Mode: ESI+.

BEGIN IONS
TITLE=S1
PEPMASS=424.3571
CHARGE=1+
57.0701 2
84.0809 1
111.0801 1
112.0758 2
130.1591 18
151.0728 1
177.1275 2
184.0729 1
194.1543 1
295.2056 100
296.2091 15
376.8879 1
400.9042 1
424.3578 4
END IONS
Ion formula C29H46NO+; adduct and structure open. Estimated probability 0.97. Eluted at 6.6 min.
Chance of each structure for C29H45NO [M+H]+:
CC(C)(C)c1cc(C(c2ccccc2)N(C(C)(C)C)C(C)(C)C)c(O)c(C(C)(C)C)c1 (in silico): 0.08
2,6-ditert-butyl-4-[(dibutylamino)-phenylmethyl]phenol, CCCCN(CCCC)C(c1ccccc1)c1cc(C(C)(C)C)c(O)c(C(C)(C)C)c1: 0.06
other: 0.86

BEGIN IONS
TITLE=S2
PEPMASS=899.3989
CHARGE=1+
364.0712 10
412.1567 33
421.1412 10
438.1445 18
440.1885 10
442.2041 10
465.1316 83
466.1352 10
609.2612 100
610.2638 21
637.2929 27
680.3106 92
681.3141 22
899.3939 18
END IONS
No annotation. Eluted at 6.6 min.

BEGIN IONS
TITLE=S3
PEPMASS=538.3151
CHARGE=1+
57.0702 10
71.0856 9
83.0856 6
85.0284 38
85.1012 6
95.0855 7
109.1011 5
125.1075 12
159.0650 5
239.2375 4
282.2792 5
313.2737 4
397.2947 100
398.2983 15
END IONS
Ion formula C25H49NO9P+; adduct and structure open. Likely class: Glycerophospholipids. Estimated probability 0.95. Eluted at 6.7 min.

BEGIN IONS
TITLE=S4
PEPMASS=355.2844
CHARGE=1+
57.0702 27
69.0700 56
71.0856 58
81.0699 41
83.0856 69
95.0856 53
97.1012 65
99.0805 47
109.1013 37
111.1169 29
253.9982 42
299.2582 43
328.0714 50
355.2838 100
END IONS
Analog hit: MG 16:1 | [M+H-H2O]+ | delta +44.0262 | +C2H4O. That gives C21H39O4+. The scaffold is a hypothesis. Eluted at 6.8 min.

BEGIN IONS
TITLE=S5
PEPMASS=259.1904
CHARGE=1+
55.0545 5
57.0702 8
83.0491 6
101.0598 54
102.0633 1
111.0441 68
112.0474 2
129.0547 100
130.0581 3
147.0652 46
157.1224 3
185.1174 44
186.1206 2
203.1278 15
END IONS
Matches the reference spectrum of dibutyladipate. Formula C14H26O4, ion [M+H]+, structure CCCCOC(=O)CCCCC(=O)OCCCC. Compound class: Lipids and lipid-like molecules / Fatty Acyls. Eluted at 6.8 min.

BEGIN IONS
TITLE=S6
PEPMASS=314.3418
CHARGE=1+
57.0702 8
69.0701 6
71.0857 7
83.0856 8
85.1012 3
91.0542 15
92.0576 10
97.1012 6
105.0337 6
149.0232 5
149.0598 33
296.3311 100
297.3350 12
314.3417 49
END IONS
Ion C20H44NO+, likely [M+H]+ of C20H43NO; structure open. Estimated probability 0.96. Eluted at 7.1 min.
Chance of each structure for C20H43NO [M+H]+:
Paecilaminol, CCC(C)CC(C)CCCCCCCCCCC(O)C(C)N: 0.16
3-amino-2-methylnonadecan-4-ol, CCCCCCCCCCCCCCCC(O)C(N)C(C)C: 0.05
other: 0.79

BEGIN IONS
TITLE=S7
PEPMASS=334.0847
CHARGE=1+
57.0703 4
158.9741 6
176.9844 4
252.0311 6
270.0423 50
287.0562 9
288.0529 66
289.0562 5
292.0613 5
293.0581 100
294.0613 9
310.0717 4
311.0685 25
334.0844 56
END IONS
Unassigned. Eluted at 7.5 min.

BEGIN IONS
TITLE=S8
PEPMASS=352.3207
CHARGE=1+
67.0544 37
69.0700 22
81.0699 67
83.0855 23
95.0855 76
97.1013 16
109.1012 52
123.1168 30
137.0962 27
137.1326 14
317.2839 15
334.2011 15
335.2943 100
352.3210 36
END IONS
Ion C22H42NO2+, likely [M+NH4]+ of C22H38O2; structure open. Likely class: Fatty Acyls. Estimated probability 0.90. Eluted at 7.7 min.

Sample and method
Mass spectrometer: Q Exactive
Study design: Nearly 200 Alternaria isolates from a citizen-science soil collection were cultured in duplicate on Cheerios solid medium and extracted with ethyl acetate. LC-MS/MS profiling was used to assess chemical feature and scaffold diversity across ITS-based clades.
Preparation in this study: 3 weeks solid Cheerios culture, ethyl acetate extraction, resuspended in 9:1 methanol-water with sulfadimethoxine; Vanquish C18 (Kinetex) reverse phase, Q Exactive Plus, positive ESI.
Run details: run type: standard; material: altertoxin II; extract: ethyl acetate; method: C18 reverse phase, positive ESI, Q Exactive
Data set: Chemical and Genetic Fungal Diversity
